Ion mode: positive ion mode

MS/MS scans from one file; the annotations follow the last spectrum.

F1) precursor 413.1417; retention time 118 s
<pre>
{52.960, 2}
{64.910, 2}
{67.930, 3}
{120.066, 16} C4H10NO3+ from *NC(C(=O)O)C(C)O
{136.062, 100} C5H6N5+ protonated adenine
{144.124, 3}
{162.041, 97} C6H4N5O+
{191.130, 3}
{233.813, 3}
{281.098, 71}
{282.102, 6}
{347.755, 3}
</pre>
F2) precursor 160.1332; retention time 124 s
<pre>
{55.055, 4}
{55.935, 2}
{56.943, 2}
{69.070, 1}
{72.081, 1}
{72.937, 5}
{90.948, 4}
{97.101, 4}
{108.958, 1}
{113.964, 30}
{114.128, 100} C7H16N+ (CH2O2 lost)
{114.972, 2}
{115.131, 4}
{118.065, 2}
{131.974, 16}
{137.987, 4}
{141.959, 2}
{160.133, 3} C8H18NO2+ precursor
</pre>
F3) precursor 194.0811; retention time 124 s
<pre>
{58.066, 11} C3H8N+
{76.040, 70} C2H6NO2+
{89.060, 1}
{91.054, 100} C7H7+ benzyl/tropylium
{92.058, 3}
{107.049, 2}
{120.081, 2}
{135.044, 37} C8H7O2+ (C2H5NO lost)
{194.082, 2} C10H12NO3+ precursor
</pre>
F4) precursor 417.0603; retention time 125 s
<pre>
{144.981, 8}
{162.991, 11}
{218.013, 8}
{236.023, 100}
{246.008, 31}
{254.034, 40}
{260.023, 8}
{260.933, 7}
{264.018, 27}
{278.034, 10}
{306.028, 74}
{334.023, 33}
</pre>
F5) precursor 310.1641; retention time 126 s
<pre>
{60.081, 6} C3H10N+
{85.028, 100} C4H5O2+
{121.065, 22} C8H9O+
{177.218, 3}
{224.025, 3}
{251.091, 13} C13H15O5+ (C3H9N lost)
{286.931, 4}
{287.985, 7}
{310.163, 44} C16H24NO5+ precursor
</pre>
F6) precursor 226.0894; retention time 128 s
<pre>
{54.918, 1}
{72.892, 1}
{84.960, 2}
{86.097, 1}
{90.037, 10} C3H8NS+
{90.977, 3}
{91.054, 16} C7H7+
{108.048, 6} C3H10NOS+
{113.964, 2}
{162.008, 3}
{162.091, 100} C10H12NO+ (CH4OS lost)
{163.002, 3}
{163.095, 2}
{184.969, 11}
{203.939, 7}
{208.079, 2}
{208.944, 2}
</pre>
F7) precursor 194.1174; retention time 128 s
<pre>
{58.066, 16} C3H8N+
{76.039, 71} C2H6NO2+
{89.060, 3}
{91.054, 100} C7H7+
{92.057, 5}
{107.049, 2}
{120.081, 2}
{135.044, 48} C8H7O2+ (C3H9N lost)
{136.047, 2}
{170.973, 1}
{194.117, 94} C11H16NO2+ precursor
</pre>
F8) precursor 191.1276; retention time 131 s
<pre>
{79.054, 2}
{81.070, 12} C6H9+
{85.028, 2}
{95.086, 14} C7H11+ (C2H8O4 lost)
{97.065, 83} C6H9O+ (C3H10O3 lost)
{105.963, 6}
{116.966, 21}
{123.080, 18} C8H11O+ (CH8O3 lost)
{128.020, 2}
{133.065, 2}
{139.982, 39}
{141.091, 100} C8H13O2+ (CH6O2 lost)
{142.095, 2}
{151.029, 3}
{154.969, 2}
{167.977, 54}
{168.978, 3}
{169.039, 5}
</pre>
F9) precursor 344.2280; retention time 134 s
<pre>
{63.944, 4}
{70.065, 4}
{72.081, 4}
{89.060, 100} C4H9O2+ from *CCOCCO
{116.071, 18}
{133.086, 56} C6H13O3+ from *CCOCCOCCO
{177.112, 17} C8H17O4+ from *CCOCCOCCOCCO
{223.027, 4}
{232.928, 6}
{250.939, 10}
{327.201, 29} C14H31O8+ (NH3 lost)
</pre>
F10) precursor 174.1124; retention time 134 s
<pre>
{69.070, 4} C5H9+
{72.081, 5} C4H10N+
{84.960, 4}
{86.096, 100} C5H12N+ (C3H4O3 lost)
{87.100, 3}
{97.008, 1}
{99.003, 4}
{122.019, 21}
{128.107, 43} C7H14NO+ (CH2O2 lost)
{130.039, 10}
{132.004, 7}
{132.102, 17} C6H14NO2+ (C2H2O lost)
{146.060, 3}
{148.977, 4}
{150.014, 34}
{151.018, 7}
{151.938, 3}
{174.113, 3} C8H16NO3+ precursor
</pre>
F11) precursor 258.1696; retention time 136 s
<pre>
{60.081, 3}
{69.070, 4} C5H9+
{70.065, 4}
{81.070, 4}
{84.960, 5}
{85.028, 100} C4H5O2+
{104.107, 4} C5H14NO+
{140.068, 94}
{141.072, 5}
{143.095, 4}
{189.182, 4}
{199.097, 15} C10H15O4+ (C3H9N lost)
{204.934, 8}
{216.951, 5}
{234.953, 20}
{258.170, 43} C13H24NO4+ precursor
</pre>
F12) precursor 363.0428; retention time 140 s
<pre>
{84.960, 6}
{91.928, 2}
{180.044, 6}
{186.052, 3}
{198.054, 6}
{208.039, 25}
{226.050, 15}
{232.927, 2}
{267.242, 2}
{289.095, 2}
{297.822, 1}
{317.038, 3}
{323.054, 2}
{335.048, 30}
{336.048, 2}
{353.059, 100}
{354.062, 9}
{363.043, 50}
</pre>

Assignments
F1 (413.1417): [M+H]+, C15H20N6O8, CC(O)C(NC(=O)Nc1ncnc2c1ncn2C1OC(CO)C(O)C1O)C(=O)O, N6-Threonylcarbamoyladenosine [level 2]. Compound class: Nucleosides, nucleotides, and analogues > Purine nucleosides.
F2 (160.1332): Composition C8H18NO2+; not identified further. Likely class: Carboxylic acids and derivatives.
F3 (194.0811): Phenylacetylglycine, O=C(O)CNC(=O)Cc1ccccc1; C10H11NO3, [M+H]+. No standard was run. Likely class: Carboxylic acids and derivatives. Estimated probability 0.93.
Ranked candidates for C10H11NO3 [M+H]+: Phenylacetylglycine, O=C(O)CNC(=O)Cc1ccccc1 (0.93); other (0.07)
F4 (417.0603): No confident match or formula.
F5 (310.1641): Composition C16H24NO5+; not identified further. Likely class: Fatty Acyls. Estimated probability 0.99.
F6 (226.0894): C11H16NO2S+; most likely C11H15NO2S as [M+H]+. No structure assigned. Likely class: Benzene and substituted derivatives. Estimated probability 0.97.
Ranked candidates for C11H15NO2S [M+H]+: CS(=O)CCNC(=O)Cc1ccccc1 (in silico) (0.20); other (0.80)
F7 (194.1174): Composition C11H16NO2+; not identified further.
F8 (191.1276): C9H19O4+; most likely C9H18O4 as [M+H]+. No structure assigned. Estimated probability 0.95.
F9 (344.2280): heptaethylene glycol, OCCOCCOCCOCCOCCOCCOCCO; C14H30O8, [M+NH4]+. No standard was run. Likely class: Organooxygen compounds.
Ranked candidates for C14H30O8 [M+NH4]+: heptaethylene glycol, OCCOCCOCCOCCOCCOCCOCCO (0.93); other (0.07)
F10 (174.1124): C8H16NO3+; most likely C8H15NO3 as [M+H]+. No structure assigned. Likely class: Carboxylic acids and derivatives. Estimated probability 1.00.
Ranked candidates for C8H15NO3 [M+H]+: N-acetyl-l-leucine, CC(=O)NC(CC(C)C)C(=O)O (0.19); N-Acetyl-allo-isoleucine, CCC(C)C(NC(C)=O)C(=O)O (0.12); N-acetyl-d-norleucine, CCCCC(NC(C)=O)C(=O)O (0.10); other (0.59)
F11 (258.1696): CAR 6:1, C13H23NO4, [M+H]+; acylcarnitine by its class-specific fragments.
F12 (363.0428): Not annotated.
